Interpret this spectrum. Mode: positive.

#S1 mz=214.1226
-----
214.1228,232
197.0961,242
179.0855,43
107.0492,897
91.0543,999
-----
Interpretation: Composition C14H16NO+; not identified further. Estimated probability 1.00. Retention 4.0 min.
Fragment ions: m/z 214.1228 precursor | m/z 197.0961 C14H13O+ | m/z 179.0855 C14H11+ | m/z 107.0492 C7H7O+ | m/z 91.0543 C7H7+

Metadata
Instrument: Q Exactive
Method: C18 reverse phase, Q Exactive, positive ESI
Run type: blank
Project: Lab ETNP 2017 and 2018
Tags: DOM, marine metabolomes
